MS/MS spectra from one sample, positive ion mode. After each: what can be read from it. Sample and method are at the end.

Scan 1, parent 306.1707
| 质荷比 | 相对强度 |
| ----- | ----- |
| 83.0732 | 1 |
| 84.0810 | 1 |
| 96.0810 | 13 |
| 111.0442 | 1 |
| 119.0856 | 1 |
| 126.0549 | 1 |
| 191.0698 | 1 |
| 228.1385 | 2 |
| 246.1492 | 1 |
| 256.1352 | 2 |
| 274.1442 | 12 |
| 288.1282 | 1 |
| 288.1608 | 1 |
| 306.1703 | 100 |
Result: Fragments: 274.1442 C16H20NO3+, 228.1385 C15H18NO+, 191.0698 C11H11O3+, 126.0549 C6H8NO2+, 119.0856 C9H11+, 96.0810 C6H10N+. Likely formula C17H23NO4 ([M+H]+, ion C17H24NO4+). (p = 0.79). RT = 2.2 min.
Possible structures for C17H23NO4 [M+H]+ (probability): 19% COC1CC=C2CCN3CCCC4(O)COC(=O)C=C4C23C1; 81% none of these

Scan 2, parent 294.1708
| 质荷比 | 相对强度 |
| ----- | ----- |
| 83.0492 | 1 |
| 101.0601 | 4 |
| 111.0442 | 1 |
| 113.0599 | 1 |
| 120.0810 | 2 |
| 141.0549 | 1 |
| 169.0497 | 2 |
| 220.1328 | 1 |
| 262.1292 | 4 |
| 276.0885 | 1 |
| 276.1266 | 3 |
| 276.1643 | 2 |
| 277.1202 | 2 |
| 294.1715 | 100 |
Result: Ion formula C16H24NO4+; adduct and structure open. (p = 0.99). RT = 2.2 min

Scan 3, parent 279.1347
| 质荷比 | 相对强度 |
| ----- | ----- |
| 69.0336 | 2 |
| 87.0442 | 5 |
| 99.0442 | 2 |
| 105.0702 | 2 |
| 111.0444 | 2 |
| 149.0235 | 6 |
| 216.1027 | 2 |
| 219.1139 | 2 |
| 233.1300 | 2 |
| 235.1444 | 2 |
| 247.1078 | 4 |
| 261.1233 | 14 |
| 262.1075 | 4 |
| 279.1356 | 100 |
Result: Likely formula C14H18N2O4 ([M+H]+, ion C14H19N2O4+). (p = 0.80). RT = 2.2 min

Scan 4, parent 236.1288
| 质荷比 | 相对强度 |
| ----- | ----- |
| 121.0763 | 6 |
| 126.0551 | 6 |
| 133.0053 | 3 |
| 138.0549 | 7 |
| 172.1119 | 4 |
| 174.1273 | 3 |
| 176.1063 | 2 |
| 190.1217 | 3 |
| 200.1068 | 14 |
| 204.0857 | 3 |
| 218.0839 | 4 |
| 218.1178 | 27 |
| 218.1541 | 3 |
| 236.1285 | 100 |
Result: Peaks explained: 218.1178 C13H16NO2+, 200.1068 C13H14NO+, 138.0549 C7H8NO2+. Ion formula C13H18NO3+; adduct and structure open. (p = 1.00). RT = 2.2 min

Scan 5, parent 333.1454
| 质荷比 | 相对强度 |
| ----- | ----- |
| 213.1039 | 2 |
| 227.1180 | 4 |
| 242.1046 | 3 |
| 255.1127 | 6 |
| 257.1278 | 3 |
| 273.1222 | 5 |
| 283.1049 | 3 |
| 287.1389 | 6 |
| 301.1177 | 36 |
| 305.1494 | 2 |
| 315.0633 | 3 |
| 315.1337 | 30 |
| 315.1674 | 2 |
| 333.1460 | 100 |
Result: Fragments: 315.1337 C17H19N2O4+, 301.1177 C16H17N2O4+, 287.1389 C16H19N2O3+, 257.1278 C15H17N2O2+, 255.1127 C15H15N2O2+, 227.1180 C14H15N2O+. Likely formula C17H20N2O5 ([M+H]+, ion C17H21N2O5+). (p = 0.88). RT = 2.2 min

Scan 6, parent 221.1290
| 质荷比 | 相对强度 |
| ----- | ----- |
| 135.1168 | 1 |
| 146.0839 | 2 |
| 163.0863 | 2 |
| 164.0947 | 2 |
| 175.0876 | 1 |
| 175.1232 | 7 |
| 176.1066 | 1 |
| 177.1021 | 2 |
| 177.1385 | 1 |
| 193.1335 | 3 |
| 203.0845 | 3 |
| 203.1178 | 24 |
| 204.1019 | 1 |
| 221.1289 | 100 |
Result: Ion formula C12H17N2O2+; adduct and structure open. (p = 1.00). RT = 2.3 min

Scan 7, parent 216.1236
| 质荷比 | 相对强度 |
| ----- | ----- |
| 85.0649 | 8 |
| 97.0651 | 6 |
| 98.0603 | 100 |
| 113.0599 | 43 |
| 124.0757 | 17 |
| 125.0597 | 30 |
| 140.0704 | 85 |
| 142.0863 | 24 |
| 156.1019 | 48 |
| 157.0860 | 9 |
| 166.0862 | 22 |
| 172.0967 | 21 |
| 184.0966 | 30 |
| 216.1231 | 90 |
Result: Ion formula C10H18NO4+; adduct and structure open. (p = 1.00). RT = 2.3 min

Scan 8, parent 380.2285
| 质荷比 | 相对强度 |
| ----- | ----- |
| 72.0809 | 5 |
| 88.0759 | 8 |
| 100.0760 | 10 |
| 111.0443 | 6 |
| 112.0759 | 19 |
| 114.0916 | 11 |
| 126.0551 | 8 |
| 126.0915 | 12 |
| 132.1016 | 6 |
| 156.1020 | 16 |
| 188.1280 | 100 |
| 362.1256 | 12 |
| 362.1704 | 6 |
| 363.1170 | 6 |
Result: Ion formula C17H34NO8+; adduct and structure open. (p = 0.94). RT = 2.3 min

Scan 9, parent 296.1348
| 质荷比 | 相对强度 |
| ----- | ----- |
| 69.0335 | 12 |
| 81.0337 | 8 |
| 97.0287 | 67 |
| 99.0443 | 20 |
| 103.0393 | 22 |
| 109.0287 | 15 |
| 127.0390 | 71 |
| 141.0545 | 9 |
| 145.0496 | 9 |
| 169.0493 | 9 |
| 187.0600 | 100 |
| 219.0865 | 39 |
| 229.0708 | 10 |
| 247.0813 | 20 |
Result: Likely formula C11H18O8 ([M+NH4]+, ion C11H22NO8+). (p = 0.98). RT = 2.3 min

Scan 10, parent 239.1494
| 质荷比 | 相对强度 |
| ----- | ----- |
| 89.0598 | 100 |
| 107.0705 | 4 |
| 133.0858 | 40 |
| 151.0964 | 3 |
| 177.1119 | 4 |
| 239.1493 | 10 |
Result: Peaks explained: 133.0858 C6H13O3+, 89.0598 C4H9O2+. Ion formula C10H23O6+; adduct and structure open. Likely class: Organooxygen compounds. (p = 1.00). RT = 2.4 min

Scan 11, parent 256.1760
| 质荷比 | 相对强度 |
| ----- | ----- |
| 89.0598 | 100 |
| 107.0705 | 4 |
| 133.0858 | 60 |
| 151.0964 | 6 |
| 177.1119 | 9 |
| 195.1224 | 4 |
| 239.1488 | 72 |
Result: C10H22O6, seen as [M+NH4]+; assigned to pentaethylene glycol, OCCOCCOCCOCCOCCO. Likely class: Organooxygen compounds. (p = 0.91). RT = 2.4 min.
Possible structures for C10H22O6 [M+NH4]+ (probability): 91% pentaethylene glycol, OCCOCCOCCOCCOCCO; 9% none of these

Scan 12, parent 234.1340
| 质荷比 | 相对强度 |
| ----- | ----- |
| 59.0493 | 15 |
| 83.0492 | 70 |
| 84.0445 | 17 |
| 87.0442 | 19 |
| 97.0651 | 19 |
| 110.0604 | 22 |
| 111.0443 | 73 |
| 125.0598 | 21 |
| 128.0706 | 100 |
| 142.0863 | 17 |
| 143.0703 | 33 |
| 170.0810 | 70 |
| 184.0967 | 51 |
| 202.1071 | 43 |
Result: Likely formula C10H19NO5 ([M+H]+, ion C10H20NO5+). Likely class: Organooxygen compounds. (p = 0.95). RT = 2.4 min

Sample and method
Listed for the study as a whole: environmental samples, Synechococcus
Acquired on: Q Exactive
Material: marine DOM extract only
Method: positive mode, Q Exactive, MS2 DDA
Title: DOM LCMS Interlab Ring Trial - Lab 2
